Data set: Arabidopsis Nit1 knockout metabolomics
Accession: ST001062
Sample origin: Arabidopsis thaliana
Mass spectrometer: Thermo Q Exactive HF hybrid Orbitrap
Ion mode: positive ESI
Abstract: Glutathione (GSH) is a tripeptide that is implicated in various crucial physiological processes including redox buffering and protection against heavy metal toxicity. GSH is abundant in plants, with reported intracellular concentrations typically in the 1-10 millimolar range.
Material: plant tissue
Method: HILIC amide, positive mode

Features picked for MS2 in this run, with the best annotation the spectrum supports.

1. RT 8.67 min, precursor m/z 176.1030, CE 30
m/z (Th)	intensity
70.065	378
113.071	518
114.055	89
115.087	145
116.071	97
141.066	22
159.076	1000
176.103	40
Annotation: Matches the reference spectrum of Citrulline. Formula C6H13N3O3, ion [M+H]+, structure N=C(O)NCCCC(N)C(=O)O. Belongs to Organic acids and derivatives > Carboxylic acids and derivatives.
Annotated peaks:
  70.065 C4H8N+
  113.071 C5H9N2O+
  114.055 C5H8NO2+
  115.087 C5H11N2O+
  116.071 C5H10NO2+ (*CCCC(N)C(=O)O)
  141.066 C6H9N2O2+
  159.076 C6H11N2O3+
  176.103 C6H14N3O3+ precursor

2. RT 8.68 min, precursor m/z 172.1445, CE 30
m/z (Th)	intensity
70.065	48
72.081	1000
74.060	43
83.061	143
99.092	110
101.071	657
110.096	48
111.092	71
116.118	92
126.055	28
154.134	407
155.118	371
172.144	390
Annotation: The ion is C8H18N3O+. Estimated probability 0.99.
Annotated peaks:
  70.065 C4H8N+
  72.081 C4H10N+
  74.060 C3H8NO+
  83.061 C4H7N2+
  99.092 C5H11N2+
  101.071 C4H9N2O+
  110.096 C7H12N+
  111.092 C6H11N2+
  116.118 C5H14N3+
  154.134 C8H16N3+
  155.118 C8H15N2O+
  172.144 C8H18N3O+ precursor

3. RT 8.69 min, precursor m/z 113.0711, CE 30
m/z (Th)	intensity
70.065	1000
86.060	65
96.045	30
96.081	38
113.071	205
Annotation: The ion is C5H9N2O+. May be an in-source fragment. Estimated probability 1.00.
Annotated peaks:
  70.065 C4H8N+
  86.060 C4H8NO+
  113.071 C5H9N2O+ precursor

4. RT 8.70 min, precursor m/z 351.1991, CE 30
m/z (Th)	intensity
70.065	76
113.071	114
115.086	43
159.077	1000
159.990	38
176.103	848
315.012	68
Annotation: The ion is C12H27N6O6+. Likely class: Carboxylic acids and derivatives. Estimated probability 1.00.
Annotated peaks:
  70.065 C4H8N+
  113.071 C5H9N2O+
  115.086 C5H11N2O+
  159.077 C6H11N2O3+
  176.103 C6H14N3O3+

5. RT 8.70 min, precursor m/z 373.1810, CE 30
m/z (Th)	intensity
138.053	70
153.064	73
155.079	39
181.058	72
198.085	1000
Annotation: The ion is C12H26N6NaO6+. Likely class: Carboxylic acids and derivatives. Estimated probability 0.96.
Annotated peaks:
  138.053 C5H9NNaO2+
  153.064 C5H10N2NaO2+
  181.058 C6H10N2NaO3+
  198.085 C6H13N3NaO3+

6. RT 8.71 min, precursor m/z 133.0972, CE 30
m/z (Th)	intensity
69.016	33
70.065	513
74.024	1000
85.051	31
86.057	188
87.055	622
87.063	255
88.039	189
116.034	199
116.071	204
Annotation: The ion is C5H13N2O2+. Likely class: Carboxylic acids and derivatives. Estimated probability 1.00.
Annotated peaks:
  70.065 C4H8N+
  74.024 C2H4NO2+
  87.055 C3H7N2O+
  88.039 C3H6NO2+
  116.071 C5H10NO2+
Ranked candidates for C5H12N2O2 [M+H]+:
  2,4-diaminopentanoic acid, CC(N)CC(N)C(=O)O (0.12)
  Ornithine, NCCCC(N)C(=O)O (0.04)
  none of these (0.84)

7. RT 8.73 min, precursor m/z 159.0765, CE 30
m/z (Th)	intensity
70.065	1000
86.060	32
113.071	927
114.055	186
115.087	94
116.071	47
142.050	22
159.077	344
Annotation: The ion is C6H11N2O3+. Likely class: Carboxylic acids and derivatives. Estimated probability 1.00.
Annotated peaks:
  70.065 C4H8N+
  113.071 C5H9N2O+
  114.055 C5H8NO2+
  115.087 C5H11N2O+
  116.071 C5H10NO2+
  159.077 C6H11N2O3+ precursor

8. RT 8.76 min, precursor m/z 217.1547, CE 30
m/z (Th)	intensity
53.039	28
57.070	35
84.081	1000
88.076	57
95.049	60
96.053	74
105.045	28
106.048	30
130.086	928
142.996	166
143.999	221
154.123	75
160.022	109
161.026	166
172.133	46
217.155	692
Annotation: C10H21N2O3+; most likely C10H20N2O3 as [M+H]+. No structure assigned. Likely class: Carboxylic acids and derivatives. Estimated probability 0.97.
Annotated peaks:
  84.081 C5H10N+
  88.076 C4H10NO+
  95.049 C6H7O+
  130.086 C6H12NO2+
  154.123 C9H16NO+
  172.133 C9H18NO2+
  217.155 C10H21N2O3+ precursor
Ranked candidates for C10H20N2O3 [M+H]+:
  CC(=O)CCNCCCCC(N)C(=O)O (in silico) (0.14)
  2-amino-6-[(2-methyl-3-oxopropyl)amino]hexanoic acid, CC(C=O)CNCCCCC(N)C(=O)O (0.07)
  none of these (0.79)

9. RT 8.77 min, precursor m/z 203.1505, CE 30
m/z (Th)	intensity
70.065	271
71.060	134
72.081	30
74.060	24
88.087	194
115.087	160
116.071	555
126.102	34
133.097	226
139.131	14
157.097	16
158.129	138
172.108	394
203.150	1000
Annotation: Neutral formula C8H18N4O2 ([M+H]+); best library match Symmetric dimethylarginine, SMILES CN=C(NC)NCCCC(N)C(=O)O. Alternative with the same formula: N,N-dimethylarginine (CN(C)C(N)=NCCCC(N)C(=O)O). Compound class: Organic acids and derivatives > Carboxylic acids and derivatives.
Annotated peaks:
  70.065 C4H8N+
  71.060 C3H7N2+
  72.081 C4H10N+
  88.087 C3H10N3+
  115.087 C5H11N2O+
  116.071 C5H10NO2+
  126.102 C6H12N3+
  133.097 C5H13N2O2+
  158.129 C7H16N3O+
  172.108 C7H14N3O2+
  203.150 C8H19N4O2+ precursor

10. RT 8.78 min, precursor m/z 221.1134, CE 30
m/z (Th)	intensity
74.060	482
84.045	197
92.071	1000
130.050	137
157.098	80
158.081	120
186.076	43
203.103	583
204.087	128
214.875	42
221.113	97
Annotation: C8H17N2O5+; most likely C8H16N2O5 as [M+H]+. No structure assigned. Likely class: Carboxylic acids and derivatives. Estimated probability 1.00.
Annotated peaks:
  74.060 C3H8NO+
  84.045 C4H6NO+
  92.071 C3H10NO2+
  130.050 C5H8NO3+
  157.098 C7H13N2O2+
  158.081 C7H12NO3+
  186.076 C8H12NO4+
  203.103 C8H15N2O4+
  204.087 C8H14NO5+
  221.113 C8H17N2O5+ precursor
Ranked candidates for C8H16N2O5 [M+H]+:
  CC(NC(=O)CCC(N)C(=O)O)C(O)O (in silico) (0.14)
  NC(CCC(=O)NC(CO)CO)C(=O)O (in silico) (0.07)
  none of these (0.79)

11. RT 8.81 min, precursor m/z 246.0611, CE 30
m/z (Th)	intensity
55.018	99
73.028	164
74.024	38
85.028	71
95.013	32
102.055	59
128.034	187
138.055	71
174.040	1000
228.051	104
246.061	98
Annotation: The ion is C9H12NO7+. Estimated probability 0.99.
Annotated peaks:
  55.018 C3H3O+
  73.028 C3H5O2+
  85.028 C4H5O2+
  102.055 C4H8NO2+
  128.034 C5H6NO3+
  138.055 C7H8NO2+
  174.040 C6H8NO5+
  228.051 C9H10NO6+
  246.061 C9H12NO7+ precursor

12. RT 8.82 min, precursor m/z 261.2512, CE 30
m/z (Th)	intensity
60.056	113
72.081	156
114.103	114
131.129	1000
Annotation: The ion is C10H29N8+. Likely class: Organonitrogen compounds. Estimated probability 0.99.
Annotated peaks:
  72.081 C4H10N+
  114.103 C5H12N3+
  131.129 C5H15N4+

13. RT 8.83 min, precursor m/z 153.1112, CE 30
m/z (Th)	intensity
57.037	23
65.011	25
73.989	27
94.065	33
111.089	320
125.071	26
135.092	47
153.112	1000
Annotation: C5H14N4Na+; most likely C5H14N4 as [M+Na]+. No structure assigned. Likely class: Organonitrogen compounds. Estimated probability 0.96.
Annotated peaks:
  111.089 C4H12N2Na+
  153.112 C5H14N4Na+ precursor
Ranked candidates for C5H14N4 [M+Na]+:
  Agmatine, N=C(N)NCCCCN (0.33)
  CN(CCCN)C(=N)N (in silico) (0.04)
  none of these (0.63)

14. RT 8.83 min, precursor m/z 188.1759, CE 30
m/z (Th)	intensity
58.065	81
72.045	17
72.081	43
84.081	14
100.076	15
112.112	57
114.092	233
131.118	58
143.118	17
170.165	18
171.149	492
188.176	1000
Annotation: [M+H]+ of N8-Acetylspermidine (C9H21N3O); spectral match. CC(O)=NCCCCNCCCN. Compound class: Carboximidic acids and derivatives.
Annotated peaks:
  58.065 C3H8N+
  72.045 C3H6NO+
  72.081 C4H10N+
  84.081 C5H10N+
  100.076 C5H10NO+ (*CCCN=C(C)O)
  112.112 C7H14N+
  114.092 C6H12NO+ (*CCCCN=C(C)O)
  131.118 C6H15N2O+ (*NCCCCN=C(C)O)
  143.118 C7H15N2O+
  170.165 C9H20N3+
  171.149 C9H19N2O+
  188.176 C9H22N3O+ precursor

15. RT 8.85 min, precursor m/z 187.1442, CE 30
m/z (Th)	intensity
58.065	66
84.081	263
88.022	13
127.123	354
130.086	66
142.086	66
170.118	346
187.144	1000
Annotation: C9H19N2O2+; most likely C9H18N2O2 as [M+H]+. No structure assigned. Estimated probability 0.96.
Annotated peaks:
  58.065 C3H8N+
  84.081 C5H10N+
  127.123 C7H15N2+
  130.086 C6H12NO2+
  142.086 C7H12NO2+
  170.118 C9H16NO2+
  187.144 C9H19N2O2+ precursor
Ranked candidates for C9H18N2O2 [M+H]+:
  2-[1-(3-aminopropyl)pyrrolidin-2-yl]acetic acid, NCCCN1CCCC1CC(=O)O (0.44)
  none of these (0.56)

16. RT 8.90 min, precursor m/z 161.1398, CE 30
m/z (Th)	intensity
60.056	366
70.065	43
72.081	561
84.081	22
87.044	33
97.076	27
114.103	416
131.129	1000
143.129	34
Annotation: C6H17N4O+; most likely C6H16N4O as [M+H]+. No structure assigned. Likely class: Organonitrogen compounds. Estimated probability 0.99.
Annotated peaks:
  70.065 C4H8N+
  72.081 C4H10N+
  114.103 C5H12N3+
  131.129 C5H15N4+
Ranked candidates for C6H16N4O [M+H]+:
  NC(N)=NCCCCNCO (in silico) (0.15)
  NCCCCN=C(N)NCO (in silico) (0.05)
  none of these (0.80)

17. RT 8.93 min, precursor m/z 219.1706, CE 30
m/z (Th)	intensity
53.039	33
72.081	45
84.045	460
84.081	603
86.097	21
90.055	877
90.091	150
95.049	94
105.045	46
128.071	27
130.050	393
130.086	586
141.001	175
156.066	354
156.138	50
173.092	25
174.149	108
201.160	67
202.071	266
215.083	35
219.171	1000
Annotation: C10H23N2O3+; most likely C10H22N2O3 as [M+H]+. No structure assigned. Likely class: Carboxylic acids and derivatives. Estimated probability 0.93.
Annotated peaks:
  72.081 C4H10N+
  84.045 C4H6NO+
  84.081 C5H10N+
  90.055 C3H8NO2+
  90.091 C4H12NO+
  95.049 C6H7O+
  130.086 C6H12NO2+
  156.138 C9H18NO+
  174.149 C9H20NO2+
  201.160 C10H21N2O2+
  219.171 C10H23N2O3+ precursor
Ranked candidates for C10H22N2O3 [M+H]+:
  CCC(O)CNCCCCC(N)C(=O)O (in silico) (0.06)
  6-amino-2-(4-hydroxybutylamino)hexanoic acid, NCCCCC(NCCCCO)C(=O)O (0.04)
  6-amino-2-(2-hydroxybutylamino)hexanoic acid, CCC(O)CNC(CCCCN)C(=O)O (0.04)
  CC(O)C(C)NCCCCC(N)C(=O)O (in silico) (0.03)
  NC(CCCCNCCCCO)C(=O)O (in silico) (0.03)
  none of these (0.80)

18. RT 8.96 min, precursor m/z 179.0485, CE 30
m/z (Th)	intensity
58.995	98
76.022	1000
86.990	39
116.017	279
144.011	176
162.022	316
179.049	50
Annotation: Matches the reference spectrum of Cys-gly. Formula C5H10N2O3S, ion [M+H]+, structure NC(CS)C(O)=NCC(=O)O. Compound class: Organic acids and derivatives / Carboxylic acids and derivatives.
Annotated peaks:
  58.995 C2H3S+
  76.022 C2H6NS+
  86.990 C3H3OS+
  116.017 C4H6NOS+
  144.011 C5H6NO2S+
  162.022 C5H8NO3S+
  179.049 C5H11N2O3S+ precursor
